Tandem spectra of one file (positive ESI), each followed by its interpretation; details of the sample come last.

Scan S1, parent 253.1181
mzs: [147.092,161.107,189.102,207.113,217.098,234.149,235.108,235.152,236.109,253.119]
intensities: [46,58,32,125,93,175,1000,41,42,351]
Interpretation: Ion C12H17N2O4+, likely [M+H]+ of C12H16N2O4; structure open. Retention 2.8 min.
Fragment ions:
  m/z 147.092 C9H11N2+ loss of C3H6O4
  m/z 161.107 C10H13N2+ loss of C2H4O4
  m/z 207.113 C11H15N2O2+ loss of CH2O2
  m/z 217.098 C12H13N2O2+ loss of 2 H2O
  m/z 235.108 C12H15N2O3+ loss of H2O
  m/z 253.119 C12H17N2O4+ precursor
Ranked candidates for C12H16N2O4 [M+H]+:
  3-ethyl-2,5-pyrazinedipropanoic acid, CCc1nc(CCC(=O)O)cnc1CCC(=O)O, p=0.32
  Cc1nc(CCC(=O)O)c(C)nc1CCC(=O)O, p=0.13
  OCC1Cc2nc3c(nc2CO1)C(CO)OCC3, p=0.05
  none of these, p=0.50

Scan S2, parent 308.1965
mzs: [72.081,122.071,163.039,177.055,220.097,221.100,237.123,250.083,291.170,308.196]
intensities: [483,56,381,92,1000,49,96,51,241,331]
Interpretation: The ion is C16H26N3O3+. Retention 2.8 min.
Fragment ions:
  m/z 72.081 C4H10N+
  m/z 122.071 C6H8N3+ loss of C10H18O3
  m/z 163.039 C9H7O3+ loss of C7H19N3
  m/z 177.055 C10H9O3+ loss of C6H17N3
  m/z 220.097 C12H14NO3+ loss of C4H12N2
  m/z 237.123 C12H17N2O3+ loss of C4H9N
  m/z 291.170 C16H23N2O3+ loss of NH3
  m/z 308.196 C16H26N3O3+ precursor

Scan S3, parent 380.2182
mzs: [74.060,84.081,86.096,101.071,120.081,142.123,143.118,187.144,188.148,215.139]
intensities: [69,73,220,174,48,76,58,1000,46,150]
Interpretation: Ion C19H30N3O5+, likely [M+H]+ of C19H29N3O5; structure open. Likely class: Polypeptides. Retention 2.9 min.
Fragment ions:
  m/z 74.060 C3H8NO+
  m/z 84.081 C5H10N+
  m/z 86.096 C5H12N+
  m/z 101.071 C4H9N2O+
  m/z 120.081 C8H10N+
  m/z 142.123 C8H16NO+
  m/z 143.118 C7H15N2O+
  m/z 187.144 C9H19N2O2+ loss of C10H11NO3
  m/z 215.139 C10H19N2O3+ loss of C9H11NO2
Ranked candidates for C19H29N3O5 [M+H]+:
  Thr-Ile-Phe, CCC(C)C(NC(=O)C(N)C(C)O)C(=O)NC(Cc1ccccc1)C(=O)O, p=0.44
  Thr-Leu-Phe, CC(C)CC(NC(=O)C(N)C(C)O)C(=O)NC(Cc1ccccc1)C(=O)O, p=0.07
  none of these, p=0.49

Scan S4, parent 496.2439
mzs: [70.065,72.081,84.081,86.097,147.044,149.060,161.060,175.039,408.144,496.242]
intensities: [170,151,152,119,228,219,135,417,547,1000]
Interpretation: Ion C27H34N3O6+, likely [M+H]+ of C27H33N3O6; structure open. Retention 2.9 min.
Fragment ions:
  m/z 70.065 C4H8N+
  m/z 72.081 C4H10N+
  m/z 84.081 C5H10N+
  m/z 86.097 C5H12N+
  m/z 147.044 C9H7O2+
  m/z 149.060 C9H9O2+
  m/z 161.060 C10H9O2+
  m/z 175.039 C10H7O3+
  m/z 408.144 C23H22NO6+ loss of C4H12N2
  m/z 496.242 C27H34N3O6+ precursor

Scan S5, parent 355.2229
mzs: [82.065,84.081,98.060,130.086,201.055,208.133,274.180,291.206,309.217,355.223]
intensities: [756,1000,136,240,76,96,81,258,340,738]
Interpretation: Ion formula probably C18H31N2O5+. Another ion of the same compound would help confirm this. Retention 2.9 min.
Fragment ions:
  m/z 82.065 C5H8N+
  m/z 84.081 C5H10N+
  m/z 98.060 C5H8NO+
  m/z 130.086 C6H12NO2+
  m/z 208.133 C12H18NO2+ loss of C6H13NO3
  m/z 274.180 C17H24NO2+ loss of CH7NO3
  m/z 291.206 C17H27N2O2+ loss of CH2O2 + H2O
  m/z 309.217 C17H29N2O3+ loss of CH2O2
  m/z 355.223 C18H31N2O5+ precursor

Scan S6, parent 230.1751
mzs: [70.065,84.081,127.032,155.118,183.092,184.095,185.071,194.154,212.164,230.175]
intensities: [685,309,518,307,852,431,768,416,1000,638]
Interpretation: The ion is C12H24NO3+. Retention 2.9 min.
Fragment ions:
  m/z 70.065 C4H8N+ loss of C8H16O3
  m/z 84.081 C5H10N+ loss of C7H14O3
  m/z 194.154 C12H20NO+ loss of 2 H2O
  m/z 212.164 C12H22NO2+ loss of H2O
  m/z 230.175 C12H24NO3+ precursor

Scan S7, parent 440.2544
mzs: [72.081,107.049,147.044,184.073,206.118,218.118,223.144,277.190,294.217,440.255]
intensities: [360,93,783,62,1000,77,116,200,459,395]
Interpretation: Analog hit: Dicoumaroyl Spermidine | O=C(C=Cc1ccc(O)cc1)NCCCCNCCCNC(=O)C=Cc1ccc(O)cc1 | [M+H]+ | delta +2.0157 | +H2. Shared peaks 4, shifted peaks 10. That gives C25H33N3O4 ([M+H]+). Most simply two more hydrogens (a reduced form), position undetermined. The formula is firmer than the structure. Retention 2.9 min.
Fragment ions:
  m/z 72.081 C4H10N+
  m/z 147.044 C9H7O2+
  m/z 206.118 C12H16NO2+
  m/z 223.144 C12H19N2O2+
  m/z 277.190 C16H25N2O2+ loss of C9H9NO2
  m/z 294.217 C16H28N3O2+ loss of C9H6O2
  m/z 440.255 C25H34N3O4+ precursor

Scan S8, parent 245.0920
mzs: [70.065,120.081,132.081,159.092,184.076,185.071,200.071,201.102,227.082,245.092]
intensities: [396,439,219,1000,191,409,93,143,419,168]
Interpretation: The ion is C13H13N2O3+. Retention 2.9 min.
Fragment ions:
  m/z 70.065 C4H8N+ loss of C9H5NO3
  m/z 120.081 C8H10N+ loss of C5H3NO3
  m/z 132.081 C9H10N+ loss of C4H3NO3
  m/z 159.092 C10H11N2+ loss of C3H2O3
  m/z 184.076 C12H10NO+ loss of CH3NO2
  m/z 185.071 C11H9N2O+ loss of C2H4O2
  m/z 200.071 C12H10NO2+ loss of CH3NO
  m/z 201.102 C12H13N2O+ loss of CO2
  m/z 227.082 C13H11N2O2+ loss of H2O
  m/z 245.092 C13H13N2O3+ precursor

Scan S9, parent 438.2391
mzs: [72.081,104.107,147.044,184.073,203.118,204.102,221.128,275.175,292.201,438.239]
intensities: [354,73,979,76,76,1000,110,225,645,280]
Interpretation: Tentative: Dicoumaroyl Spermidine (C25H31N3O4, [M+H]+), O=C(C=Cc1ccc(O)cc1)NCCCCNCCCNC(=O)C=Cc1ccc(O)cc1, or a close isomer. Class: Benzenoids / Benzene and substituted derivatives. Retention 2.9 min.
Fragment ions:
  m/z 72.081 C4H10N+
  m/z 147.044 C9H7O2+
  m/z 203.118 C12H15N2O+
  m/z 204.102 C12H14NO2+
  m/z 221.128 C12H17N2O2+
  m/z 275.175 C16H23N2O2+ loss of C9H9NO2
  m/z 292.201 C16H26N3O2+ loss of C9H6O2
  m/z 438.239 C25H32N3O4+ precursor

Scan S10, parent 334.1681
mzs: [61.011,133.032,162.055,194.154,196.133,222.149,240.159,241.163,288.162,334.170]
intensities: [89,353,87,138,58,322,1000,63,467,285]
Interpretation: Ion C15H28NO5S+, likely [M+H]+ of C15H27NO5S; structure open. Likely class: Carboxylic acids and derivatives. Retention 3.0 min.
Fragment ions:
  m/z 61.011 C2H5S+
  m/z 133.032 C5H9O2S+
  m/z 162.055 C9H8NO2+ loss of C6H20O3S
  m/z 194.154 C12H20NO+ loss of C3H8O4S
  m/z 196.133 C11H18NO2+ loss of C4H10O3S
  m/z 222.149 C13H20NO2+ loss of C2H8O3S
  m/z 240.159 C13H22NO3+ loss of C2H6O2S
  m/z 288.162 C14H26NO3S+ loss of CH2O2
  m/z 334.170 C15H28NO5S+ precursor
Ranked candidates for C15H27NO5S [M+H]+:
  CSCCC(NC(=O)CCCCCCCCC(=O)O)C(=O)O (in silico), p=0.20
  none of these, p=0.80

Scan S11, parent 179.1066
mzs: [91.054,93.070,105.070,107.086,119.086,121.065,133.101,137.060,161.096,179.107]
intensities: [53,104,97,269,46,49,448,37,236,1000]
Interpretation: Ion C11H15O2+, likely [M+H]+ of C11H14O2; structure open. Retention 3.0 min.
Fragment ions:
  m/z 91.054 C7H7+ loss of C4H8O2
  m/z 93.070 C7H9+ loss of C4H6O2
  m/z 105.070 C8H9+ loss of C3H6O2
  m/z 107.086 C8H11+ loss of C3H4O2
  m/z 119.086 C9H11+ loss of C2H4O2
  m/z 121.065 C8H9O+ loss of C3H6O
  m/z 133.101 C10H13+ loss of CH2O2
  m/z 137.060 C8H9O2+ loss of C3H6
  m/z 161.096 C11H13O+ loss of H2O
  m/z 179.107 C11H15O2+ precursor
Ranked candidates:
  Loliolide, CC1(C)CC(O)CC2(C)OC(=O)C=C12 as [M+H-H2O]+, p=0.19
  4a,7-dimethyl-6,8a-dihydro-5H-chromen-2-one, CC1=CC2OC(=O)C=CC2(C)CC1 as [M+H]+, p=0.04
  none of these, p=0.77

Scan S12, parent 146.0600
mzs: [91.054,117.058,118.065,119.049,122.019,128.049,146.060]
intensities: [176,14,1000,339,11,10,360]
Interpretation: The ion is C9H8NO+. Likely class: Indoles and derivatives. Retention 3.0 min.
Fragment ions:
  m/z 91.054 C7H7+ loss of C2HNO
  m/z 118.065 C8H8N+ loss of CO
  m/z 119.049 C8H7O+ loss of HCN
  m/z 146.060 C9H8NO+ precursor

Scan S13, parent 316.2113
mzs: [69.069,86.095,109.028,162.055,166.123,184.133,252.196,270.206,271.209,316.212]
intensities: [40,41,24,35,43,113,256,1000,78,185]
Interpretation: Ion C16H30NO5+, likely [M+H]+ of C16H29NO5; structure open. Likely class: Carboxylic acids and derivatives. Retention 3.0 min.
Fragment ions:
  m/z 166.123 C10H16NO+ loss of C6H14O4
  m/z 184.133 C10H18NO2+ loss of C6H12O3
  m/z 252.196 C15H26NO2+ loss of CH2O2 + H2O
  m/z 270.206 C15H28NO3+ loss of CH2O2
  m/z 316.212 C16H30NO5+ precursor

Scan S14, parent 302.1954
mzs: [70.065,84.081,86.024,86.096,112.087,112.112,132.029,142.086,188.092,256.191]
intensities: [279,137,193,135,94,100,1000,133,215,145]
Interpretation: Ion C15H28NO5+, likely [M+H]+ of C15H27NO5; structure open. Retention 3.1 min.
Fragment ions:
  m/z 70.065 C4H8N+
  m/z 84.081 C5H10N+
  m/z 86.024 C3H4NO2+
  m/z 86.096 C5H12N+
  m/z 112.112 C7H14N+ loss of C8H14O5
  m/z 132.029 C4H6NO4+ loss of C11H22O
  m/z 142.086 C7H12NO2+ loss of C8H16O3
  m/z 188.092 C8H14NO4+ loss of C7H14O
  m/z 256.191 C14H26NO3+ loss of CH2O2

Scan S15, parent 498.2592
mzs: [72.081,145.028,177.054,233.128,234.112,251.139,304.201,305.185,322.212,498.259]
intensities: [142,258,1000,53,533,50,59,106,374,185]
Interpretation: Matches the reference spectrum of Di-feruloyl-spermidine. Formula C27H35N3O6, ion [M+H]+, structure O(C)c1cc(C=CC(=O)NCCCCNCCCNC(=O)C=Cc2ccc(O)c(OC)c2)ccc1O. Belongs to Benzenoids / Phenols. Retention 3.1 min.
Fragment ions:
  m/z 145.028 C9H5O2+
  m/z 177.054 C10H9O3+ feruloyl acylium
  m/z 234.112 C13H16NO3+ (*CCCNC(=O)C=Cc1ccc(O)c(OC)c1)
  m/z 305.185 C17H25N2O3+ loss of C10H11NO3
  m/z 322.212 C17H28N3O3+ loss of C10H8O3
  m/z 498.259 C27H36N3O6+ precursor

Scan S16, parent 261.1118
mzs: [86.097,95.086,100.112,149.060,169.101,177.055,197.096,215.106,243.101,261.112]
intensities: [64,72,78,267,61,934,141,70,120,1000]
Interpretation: The ion is C15H17O4+. Retention 3.1 min.
Fragment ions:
  m/z 95.086 C7H11+ loss of C8H6O4
  m/z 149.060 C9H9O2+ loss of C6H8O2
  m/z 169.101 C13H13+ loss of C2H4O4
  m/z 177.055 C10H9O3+ loss of C5H8O
  m/z 197.096 C14H13O+ loss of CH2O2 + H2O
  m/z 215.106 C14H15O2+ loss of CH2O2
  m/z 243.101 C15H15O3+ loss of H2O
  m/z 261.112 C15H17O4+ precursor

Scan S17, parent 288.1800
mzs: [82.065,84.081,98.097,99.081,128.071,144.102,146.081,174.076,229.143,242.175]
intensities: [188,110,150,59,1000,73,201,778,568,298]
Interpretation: Ion C14H26NO5+, likely [M+H]+ of C14H25NO5; structure open. Likely class: Carboxylic acids and derivatives. Retention 3.1 min.
Fragment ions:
  m/z 82.065 C5H8N+
  m/z 84.081 C5H10N+
  m/z 98.097 C6H12N+ loss of C8H14O5
  m/z 99.081 C6H11O+ loss of C8H15NO4
  m/z 128.071 C6H10NO2+ loss of C8H16O3
  m/z 144.102 C7H14NO2+ loss of C7H12O3
  m/z 146.081 C6H12NO3+ loss of C8H14O2
  m/z 174.076 C7H12NO4+ loss of C7H14O
  m/z 229.143 C12H21O4+ loss of C2H5NO
  m/z 242.175 C13H24NO3+ loss of CH2O2

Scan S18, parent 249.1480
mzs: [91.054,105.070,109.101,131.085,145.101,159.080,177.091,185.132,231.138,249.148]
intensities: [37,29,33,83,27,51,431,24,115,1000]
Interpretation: Ion C15H21O3+, likely [M+H]+ of C15H20O3; structure open. Retention 3.1 min.
Fragment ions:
  m/z 91.054 C7H7+ loss of C8H14O3
  m/z 105.070 C8H9+ loss of C7H12O3
  m/z 109.101 C8H13+ loss of C7H8O3
  m/z 131.085 C10H11+ loss of C5H10O3
  m/z 145.101 C11H13+ loss of C4H8O3
  m/z 159.080 C11H11O+ loss of C4H10O2
  m/z 177.091 C11H13O2+ loss of C4H8O
  m/z 185.132 C14H17+ loss of CH2O2 + H2O
  m/z 231.138 C15H19O2+ loss of H2O
  m/z 249.148 C15H21O3+ precursor

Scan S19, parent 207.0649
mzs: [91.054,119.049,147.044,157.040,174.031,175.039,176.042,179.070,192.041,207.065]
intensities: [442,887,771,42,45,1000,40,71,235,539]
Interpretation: The ion is C11H11O4+. Likely class: Cinnamic acids and derivatives. Retention 3.1 min.
Fragment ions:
  m/z 91.054 C7H7+ loss of C4H4O4
  m/z 119.049 C8H7O+ loss of C3H4O3
  m/z 147.044 C9H7O2+ loss of C2H4O2
  m/z 175.039 C10H7O3+ loss of CH4O
  m/z 179.070 C10H11O3+ loss of CO
  m/z 192.041 C10H8O4+•
  m/z 207.065 C11H11O4+ precursor

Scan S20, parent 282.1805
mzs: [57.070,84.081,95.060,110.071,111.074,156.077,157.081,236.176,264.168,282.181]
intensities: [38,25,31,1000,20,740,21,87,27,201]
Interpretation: Level 2: C14H23N3O3 | [M+H]+ | CCCCCCCC(=O)NC(Cc1c[nH]cn1)C(=O)O The spectrum does not separate it from His-C8:0 (CCCCCCCC(=O)NC(Cc1ncc[nH]1)C(=O)O). Retention 3.2 min.
Fragment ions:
  m/z 95.060 C5H7N2+ loss of C9H17NO3
  m/z 110.071 C5H8N3+ loss of C9H16O3
  m/z 156.077 C6H10N3O2+ loss of C8H14O
  m/z 236.176 C13H22N3O+ loss of CH2O2
  m/z 282.181 C14H24N3O3+ precursor

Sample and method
Source given for the study: C57BL/6N
Instrument: Q Exactive
Study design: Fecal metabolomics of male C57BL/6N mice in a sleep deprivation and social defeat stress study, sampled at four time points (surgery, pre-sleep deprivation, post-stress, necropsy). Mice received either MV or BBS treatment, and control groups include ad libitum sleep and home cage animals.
Preparation in this study: Stool extracted with methanol-water (1:1); LC-MS/MS on Q Exactive, C18 reverse phase column, positive mode, sulfa drug internal standards.
Sample: extract: methanol-water (1:1); latitude and longitude as deposited: 42.06 N, 87.67 W; time: post stress; method: C18 reverse phase, positive mode, Q Exactive; material: control food
Study: ONR Primary - Stool
